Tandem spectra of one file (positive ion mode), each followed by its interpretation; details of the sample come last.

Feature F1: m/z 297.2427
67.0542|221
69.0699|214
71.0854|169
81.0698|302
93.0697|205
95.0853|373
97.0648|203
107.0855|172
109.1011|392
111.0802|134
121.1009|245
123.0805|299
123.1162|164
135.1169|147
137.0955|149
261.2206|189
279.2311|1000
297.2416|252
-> Ion formula C18H33O3+; adduct and structure open. Retention time: 0.6 min. Collision energy 32.
Peak formulas, by exact mass: 67.0542 = C5H7+ | 69.0699 = C5H9+ | 71.0854 = C5H11+ | 81.0698 = C6H9+ | 93.0697 = C7H9+ | 95.0853 = C7H11+ | 97.0648 = C6H9O+ | 107.0855 = C8H11+ | 109.1011 = C8H13+ | 111.0802 = C7H11O+ | 135.1169 = C10H15+ | 137.0955 = C9H13O+ | 261.2206 = C18H29O+ (loss of 2 H2O) | 279.2311 = C18H31O2+ (loss of H2O) | 297.2416 = C18H33O3+ (precursor)

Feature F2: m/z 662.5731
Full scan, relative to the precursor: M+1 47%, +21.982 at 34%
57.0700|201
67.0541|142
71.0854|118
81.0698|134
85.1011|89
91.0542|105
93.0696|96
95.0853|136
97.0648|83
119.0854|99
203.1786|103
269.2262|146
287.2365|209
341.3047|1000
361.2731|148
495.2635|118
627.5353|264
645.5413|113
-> Lipid: DG 18:0_20:4 (C41H72O5, [M+NH4]+). Retention time: 0.6 min. Collision energy 32.
Peak formulas, by exact mass: 57.0700 = C4H9+ | 67.0541 = C5H7+ | 71.0854 = C5H11+ | 81.0698 = C6H9+ | 85.1011 = C6H13+ | 91.0542 = C7H7+ | 93.0696 = C7H9+ | 95.0853 = C7H11+ | 97.0648 = C6H9O+ | 119.0854 = C9H11+ | 203.1786 = C15H23+ | 269.2262 = C20H29+ | 287.2365 = C20H31O+ | 341.3047 = C21H41O3+ | 361.2731 = C23H37O3+ | 627.5353 = C41H71O4+ (loss of H2O + NH3) | 645.5413 = C41H73O5+ (loss of NH3)

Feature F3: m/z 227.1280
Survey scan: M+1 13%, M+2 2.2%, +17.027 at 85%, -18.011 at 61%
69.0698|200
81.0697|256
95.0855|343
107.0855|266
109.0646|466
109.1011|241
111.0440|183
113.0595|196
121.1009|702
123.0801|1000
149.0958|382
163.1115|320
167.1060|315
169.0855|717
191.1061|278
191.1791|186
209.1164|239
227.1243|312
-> Ion formula C12H19O4+; adduct and structure open. Retention time: 0.6 min. Collision energy 32.
Peak formulas, by exact mass: 69.0698 = C5H9+ | 81.0697 = C6H9+ | 95.0855 = C7H11+ | 107.0855 = C8H11+ | 109.0646 = C7H9O+ | 109.1011 = C8H13+ | 111.0440 = C6H7O2+ | 113.0595 = C6H9O2+ | 149.0958 = C10H13O+ (loss of C2H6O3) | 163.1115 = C11H15O+ (loss of CH2O2 + H2O) | 167.1060 = C10H15O2+ (loss of C2H4O2) | 169.0855 = C9H13O3+ (loss of C3H6O) | 191.1061 = C12H15O2+ (loss of 2 H2O) | 209.1164 = C12H17O3+ (loss of H2O)

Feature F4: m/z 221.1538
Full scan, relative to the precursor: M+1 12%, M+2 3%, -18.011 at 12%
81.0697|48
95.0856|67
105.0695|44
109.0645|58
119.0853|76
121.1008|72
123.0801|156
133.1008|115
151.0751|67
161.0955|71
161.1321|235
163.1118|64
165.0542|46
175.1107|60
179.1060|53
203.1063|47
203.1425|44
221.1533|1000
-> Ion formula C14H21O2+; adduct and structure open. Retention time: 0.7 min. Collision energy 32.
Peak formulas, by exact mass: 81.0697 = C6H9+ | 95.0856 = C7H11+ | 105.0695 = C8H9+ | 109.0645 = C7H9O+ | 119.0853 = C9H11+ | 133.1008 = C10H13+ (loss of C4H8O2) | 151.0751 = C9H11O2+ (loss of C5H10) | 161.0955 = C11H13O+ (loss of C3H8O) | 161.1321 = C12H17+ (loss of C2H4O2) | 163.1118 = C11H15O+ (loss of C3H6O) | 175.1107 = C12H15O+ (loss of C2H6O) | 179.1060 = C11H15O2+ (loss of C3H6) | 203.1425 = C14H19O+ (loss of H2O) | 221.1533 = C14H21O2+ (precursor)

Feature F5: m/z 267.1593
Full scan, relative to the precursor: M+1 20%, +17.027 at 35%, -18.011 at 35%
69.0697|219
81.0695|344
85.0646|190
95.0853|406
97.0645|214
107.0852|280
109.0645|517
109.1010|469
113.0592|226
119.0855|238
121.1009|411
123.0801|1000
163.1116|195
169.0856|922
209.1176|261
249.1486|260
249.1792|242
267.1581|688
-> Ion formula C15H23O4+; adduct and structure open. Retention time: 0.7 min. Collision energy 32.
Peak formulas, by exact mass: 69.0697 = C5H9+ | 81.0695 = C6H9+ | 85.0646 = C5H9O+ | 95.0853 = C7H11+ | 97.0645 = C6H9O+ | 107.0852 = C8H11+ | 109.0645 = C7H9O+ | 109.1010 = C8H13+ | 113.0592 = C6H9O2+ | 119.0855 = C9H11+ | 163.1116 = C11H15O+ | 169.0856 = C9H13O3+ (loss of C6H10O) | 209.1176 = C12H17O3+ (loss of C3H6O) | 249.1486 = C15H21O3+ (loss of H2O) | 267.1581 = C15H23O4+ (precursor)

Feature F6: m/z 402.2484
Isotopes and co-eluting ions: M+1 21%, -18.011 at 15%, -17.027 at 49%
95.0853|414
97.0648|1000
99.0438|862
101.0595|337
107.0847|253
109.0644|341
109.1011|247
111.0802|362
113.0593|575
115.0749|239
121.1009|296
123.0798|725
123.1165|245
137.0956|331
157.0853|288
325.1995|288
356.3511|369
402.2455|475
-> Ion formula probably C20H36NO7+. Retention time: 0.7 min. Collision energy 32.
Peak formulas, by exact mass: 95.0853 = C7H11+ | 97.0648 = C6H9O+ | 99.0438 = C5H7O2+ | 101.0595 = C5H9O2+ | 107.0847 = C8H11+ | 109.0644 = C7H9O+ | 109.1011 = C8H13+ | 111.0802 = C7H11O+ | 113.0593 = C6H9O2+ | 115.0749 = C6H11O2+ | 137.0956 = C9H13O+ | 157.0853 = C8H13O3+ | 325.1995 = C18H29O5+ (loss of C2H7NO2) | 402.2455 = C20H36NO7+ (precursor)

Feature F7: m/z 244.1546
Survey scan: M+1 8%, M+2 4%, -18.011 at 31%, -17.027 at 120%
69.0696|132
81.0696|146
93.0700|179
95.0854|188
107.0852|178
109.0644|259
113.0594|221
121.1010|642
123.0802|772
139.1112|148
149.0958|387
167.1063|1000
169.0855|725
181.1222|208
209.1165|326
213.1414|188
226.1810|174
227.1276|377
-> Ion formula C12H22NO4+; adduct and structure open. Retention time: 0.7 min. Collision energy 32.
Peak formulas, by exact mass: 69.0696 = C5H9+ | 81.0696 = C6H9+ | 93.0700 = C7H9+ | 95.0854 = C7H11+ | 107.0852 = C8H11+ | 109.0644 = C7H9O+ | 113.0594 = C6H9O2+ | 139.1112 = C9H15O+ | 149.0958 = C10H13O+ (loss of C2H9NO3) | 167.1063 = C10H15O2+ (loss of C2H7NO2) | 169.0855 = C9H13O3+ (loss of C3H9NO) | 181.1222 = C11H17O2+ (loss of CH5NO2) | 209.1165 = C12H17O3+ (loss of H2O + NH3) | 227.1276 = C12H19O4+ (loss of NH3)

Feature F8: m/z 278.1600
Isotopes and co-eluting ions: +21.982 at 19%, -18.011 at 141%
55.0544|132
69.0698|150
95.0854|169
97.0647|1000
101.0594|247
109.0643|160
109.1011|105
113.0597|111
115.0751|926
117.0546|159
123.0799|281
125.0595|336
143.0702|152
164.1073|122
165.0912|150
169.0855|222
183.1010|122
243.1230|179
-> Likely formula C12H20O6 ([M+NH4]+, ion C12H24NO6+). Retention time: 0.7 min. Collision energy 32.
Peak formulas, by exact mass: 55.0544 = C4H7+ | 69.0698 = C5H9+ | 95.0854 = C7H11+ | 97.0647 = C6H9O+ | 101.0594 = C5H9O2+ | 109.0643 = C7H9O+ | 109.1011 = C8H13+ | 113.0597 = C6H9O2+ | 115.0751 = C6H11O2+ | 117.0546 = C5H9O3+ | 125.0595 = C7H9O2+ | 143.0702 = C7H11O3+ | 164.1073 = C10H14NO+ | 165.0912 = C10H13O2+ | 169.0855 = C9H13O3+ | 183.1010 = C10H15O3+ (loss of C2H9NO3) | 243.1230 = C12H19O5+ (loss of H2O + NH3)

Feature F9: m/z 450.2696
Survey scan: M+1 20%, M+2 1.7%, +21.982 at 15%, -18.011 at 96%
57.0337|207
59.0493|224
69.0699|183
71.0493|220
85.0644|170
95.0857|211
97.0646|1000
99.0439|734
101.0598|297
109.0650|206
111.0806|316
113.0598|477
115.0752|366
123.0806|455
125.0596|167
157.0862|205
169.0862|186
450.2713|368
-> Likely formula C21H36O9 ([M+NH4]+, ion C21H40NO9+). Retention time: 0.7 min. Collision energy 32.
Peak formulas, by exact mass: 57.0337 = C3H5O+ | 59.0493 = C3H7O+ | 69.0699 = C5H9+ | 71.0493 = C4H7O+ | 85.0644 = C5H9O+ | 95.0857 = C7H11+ | 97.0646 = C6H9O+ | 99.0439 = C5H7O2+ | 101.0598 = C5H9O2+ | 109.0650 = C7H9O+ | 111.0806 = C7H11O+ | 113.0598 = C6H9O2+ | 115.0752 = C6H11O2+ | 125.0596 = C7H9O2+ | 157.0862 = C8H13O3+ | 169.0862 = C9H13O3+ | 450.2713 = C21H40NO9+ (precursor)

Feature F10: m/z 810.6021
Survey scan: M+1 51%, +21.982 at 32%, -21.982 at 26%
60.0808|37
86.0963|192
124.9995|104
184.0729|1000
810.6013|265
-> Lipid: PC 38:4 (C46H84NO8P, [M+H]+). Retention time: 0.7 min. Collision energy 32.
Peak formulas, by exact mass: 86.0963 = C5H12N+ | 124.9995 = C2H6O4P+ | 184.0729 = C5H15NO4P+ | 810.6013 = C46H85NO8P+ (precursor)

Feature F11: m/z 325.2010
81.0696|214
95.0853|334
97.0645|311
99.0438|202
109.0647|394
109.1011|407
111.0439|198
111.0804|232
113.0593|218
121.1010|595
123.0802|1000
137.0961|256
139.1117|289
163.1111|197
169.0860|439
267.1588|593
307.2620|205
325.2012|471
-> Ion formula C18H29O5+; adduct and structure open. Retention time: 0.7 min. Collision energy 32.
Peak formulas, by exact mass: 81.0696 = C6H9+ | 95.0853 = C7H11+ | 97.0645 = C6H9O+ | 99.0438 = C5H7O2+ | 109.0647 = C7H9O+ | 109.1011 = C8H13+ | 111.0439 = C6H7O2+ | 111.0804 = C7H11O+ | 113.0593 = C6H9O2+ | 137.0961 = C9H13O+ | 139.1117 = C9H15O+ | 163.1111 = C11H15O+ | 169.0860 = C9H13O3+ | 267.1588 = C15H23O4+ (loss of C3H6O) | 325.2012 = C18H29O5+ (precursor)

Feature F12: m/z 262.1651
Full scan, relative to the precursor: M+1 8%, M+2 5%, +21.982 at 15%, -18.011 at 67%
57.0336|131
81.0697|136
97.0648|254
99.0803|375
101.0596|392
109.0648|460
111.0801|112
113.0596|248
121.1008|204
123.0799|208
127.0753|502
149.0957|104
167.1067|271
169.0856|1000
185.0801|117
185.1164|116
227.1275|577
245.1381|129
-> Ion formula C12H24NO5+; adduct and structure open. Retention time: 0.8 min. Collision energy 32.
Peak formulas, by exact mass: 57.0336 = C3H5O+ | 81.0697 = C6H9+ | 97.0648 = C6H9O+ | 99.0803 = C6H11O+ | 101.0596 = C5H9O2+ | 109.0648 = C7H9O+ | 111.0801 = C7H11O+ | 113.0596 = C6H9O2+ | 127.0753 = C7H11O2+ | 149.0957 = C10H13O+ | 167.1067 = C10H15O2+ (loss of C2H9NO3) | 169.0856 = C9H13O3+ (loss of C3H11NO2) | 185.0801 = C9H13O4+ (loss of C3H11NO) | 185.1164 = C10H17O3+ (loss of C2H7NO2) | 227.1275 = C12H19O4+ (loss of H2O + NH3) | 245.1381 = C12H21O5+ (loss of NH3)

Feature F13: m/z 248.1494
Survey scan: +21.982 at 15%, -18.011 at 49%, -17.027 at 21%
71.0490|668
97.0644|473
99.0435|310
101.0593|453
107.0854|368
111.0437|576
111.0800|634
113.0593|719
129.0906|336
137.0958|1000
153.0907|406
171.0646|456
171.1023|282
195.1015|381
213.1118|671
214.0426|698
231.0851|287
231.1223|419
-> Likely formula C11H18O5 ([M+NH4]+, ion C11H22NO5+). Retention time: 0.9 min. Collision energy 32.
Peak formulas, by exact mass: 71.0490 = C4H7O+ | 97.0644 = C6H9O+ | 99.0435 = C5H7O2+ | 101.0593 = C5H9O2+ | 107.0854 = C8H11+ | 111.0437 = C6H7O2+ | 111.0800 = C7H11O+ | 113.0593 = C6H9O2+ | 129.0906 = C7H13O2+ | 137.0958 = C9H13O+ | 153.0907 = C9H13O2+ (loss of C2H9NO3) | 171.0646 = C8H11O4+ (loss of C3H11NO) | 171.1023 = C9H15O3+ (loss of C2H7NO2) | 195.1015 = C11H15O3+ (loss of 2 H2O + NH3) | 213.1118 = C11H17O4+ (loss of H2O + NH3) | 231.1223 = C11H19O5+ (loss of NH3)

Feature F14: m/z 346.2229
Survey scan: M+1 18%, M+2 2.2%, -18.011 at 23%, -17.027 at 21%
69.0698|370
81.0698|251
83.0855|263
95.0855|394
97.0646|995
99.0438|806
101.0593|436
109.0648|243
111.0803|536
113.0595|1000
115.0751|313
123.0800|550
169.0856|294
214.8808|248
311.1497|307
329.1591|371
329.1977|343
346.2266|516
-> Unassigned. Retention time: 1.1 min. Collision energy 32.

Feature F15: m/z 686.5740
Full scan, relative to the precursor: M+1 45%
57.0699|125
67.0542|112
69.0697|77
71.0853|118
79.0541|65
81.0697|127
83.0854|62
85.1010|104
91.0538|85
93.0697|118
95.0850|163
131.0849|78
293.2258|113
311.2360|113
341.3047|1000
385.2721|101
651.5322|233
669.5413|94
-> diacylglycerol; DG 18:0_22:6; C43H72O5; [M+NH4]+. Chain lengths come from the fragments; sn-positions and double-bond positions are open. Retention time: 1.1 min. Collision energy 32.
Peak formulas, by exact mass: 57.0699 = C4H9+ | 67.0542 = C5H7+ | 69.0697 = C5H9+ | 71.0853 = C5H11+ | 79.0541 = C6H7+ | 81.0697 = C6H9+ | 83.0854 = C6H11+ | 85.1010 = C6H13+ | 91.0538 = C7H7+ | 93.0697 = C7H9+ | 95.0850 = C7H11+ | 131.0849 = C10H11+ | 293.2258 = C22H29+ | 311.2360 = C22H31O+ | 341.3047 = C21H41O3+ | 385.2721 = C25H37O3+ | 651.5322 = C43H71O4+ (loss of H2O + NH3) | 669.5413 = C43H73O5+ (loss of NH3)

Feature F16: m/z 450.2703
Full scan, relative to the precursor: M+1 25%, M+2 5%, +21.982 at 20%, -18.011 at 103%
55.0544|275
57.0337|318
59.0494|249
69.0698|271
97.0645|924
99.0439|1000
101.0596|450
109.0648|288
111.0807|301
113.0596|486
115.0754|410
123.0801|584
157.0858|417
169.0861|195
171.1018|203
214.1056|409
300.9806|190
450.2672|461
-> Ion formula C21H40NO9+; adduct and structure open. Retention time: 1.2 min. Collision energy 32.
Peak formulas, by exact mass: 55.0544 = C4H7+ | 57.0337 = C3H5O+ | 59.0494 = C3H7O+ | 69.0698 = C5H9+ | 97.0645 = C6H9O+ | 99.0439 = C5H7O2+ | 101.0596 = C5H9O2+ | 109.0648 = C7H9O+ | 111.0807 = C7H11O+ | 113.0596 = C6H9O2+ | 115.0754 = C6H11O2+ | 157.0858 = C8H13O3+ | 169.0861 = C9H13O3+ | 171.1018 = C9H15O3+ | 214.1056 = C10H16NO4+ | 450.2672 = C21H40NO9+ (precursor)

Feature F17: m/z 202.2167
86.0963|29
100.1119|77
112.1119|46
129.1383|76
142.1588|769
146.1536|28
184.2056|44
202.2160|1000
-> Likely formula C12H27NO ([M+H]+, ion C12H28NO+). Class: Organonitrogen compounds. Retention time: 1.2 min. Collision energy 32.
Peak formulas, by exact mass: 100.1119 = C6H14N+ | 142.1588 = C9H20N+ (loss of C3H8O) | 184.2056 = C12H26N+ (loss of H2O) | 202.2160 = C12H28NO+ (precursor)
Structure candidates for C12H27NO [M+H]+, most likely first: 4-(dibutylamino)butan-2-ol, CCCCN(CCCC)CCC(C)O (in silico) (16%) | none of these (84%)

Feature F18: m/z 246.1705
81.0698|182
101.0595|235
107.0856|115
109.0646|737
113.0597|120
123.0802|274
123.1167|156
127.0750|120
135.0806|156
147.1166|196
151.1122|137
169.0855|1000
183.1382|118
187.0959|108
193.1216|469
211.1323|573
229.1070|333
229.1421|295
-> Likely formula C12H20O4 ([M+NH4]+, ion C12H24NO4+). Retention time: 1.2 min. Collision energy 32.
Peak formulas, by exact mass: 81.0698 = C6H9+ | 101.0595 = C5H9O2+ | 107.0856 = C8H11+ | 109.0646 = C7H9O+ | 113.0597 = C6H9O2+ | 127.0750 = C7H11O2+ | 135.0806 = C9H11O+ | 147.1166 = C11H15+ (loss of CH9NO4) | 151.1122 = C10H15O+ (loss of C2H9NO3) | 169.0855 = C9H13O3+ (loss of C3H11NO) | 183.1382 = C11H19O2+ (loss of CH5NO2) | 187.0959 = C9H15O4+ (loss of C3H9N) | 193.1216 = C12H17O2+ (loss of 2 H2O + NH3) | 211.1323 = C12H19O3+ (loss of H2O + NH3) | 229.1421 = C12H21O4+ (loss of NH3)

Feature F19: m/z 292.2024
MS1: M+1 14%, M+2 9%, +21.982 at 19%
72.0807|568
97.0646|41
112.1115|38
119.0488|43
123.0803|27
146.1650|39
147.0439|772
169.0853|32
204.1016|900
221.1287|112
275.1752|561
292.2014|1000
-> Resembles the [M+H]+ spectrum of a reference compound (NCCCCNCCCNC(=O)C=Cc1ccccc1, m/z 276.2070); the precursor differs by +O. 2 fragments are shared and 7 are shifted. Likely C16H25N3O2, observed as [M+H]+. Suggests an extra oxygen (hydroxylated or oxidized form). The formula is firmer than the structure. Retention time: 1.3 min. Collision energy 32.
Peak formulas, by exact mass: 72.0807 = C4H10N+ | 112.1115 = C7H14N+ | 119.0488 = C8H7O+ | 147.0439 = C9H7O2+ | 204.1016 = C12H14NO2+ (loss of C4H12N2) | 221.1287 = C12H17N2O2+ (loss of C4H9N) | 275.1752 = C16H23N2O2+ (loss of NH3) | 292.2014 = C16H26N3O2+ (precursor)

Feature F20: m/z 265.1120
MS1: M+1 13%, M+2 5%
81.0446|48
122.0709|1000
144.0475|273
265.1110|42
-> Ion formula C12H17N4OS+; adduct and structure open. Class: Diazines. Retention time: 1.3 min. Collision energy 32.
Peak formulas, by exact mass: 81.0446 = C4H5N2+ | 122.0709 = C6H8N3+ | 144.0475 = C6H10NOS+ | 265.1110 = C12H17N4OS+ (precursor)

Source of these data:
Species: Mus musculus
Acquired on: Thermo Q Exactive HF hybrid Orbitrap
Medium: standard chow diet
Material: liver
Study: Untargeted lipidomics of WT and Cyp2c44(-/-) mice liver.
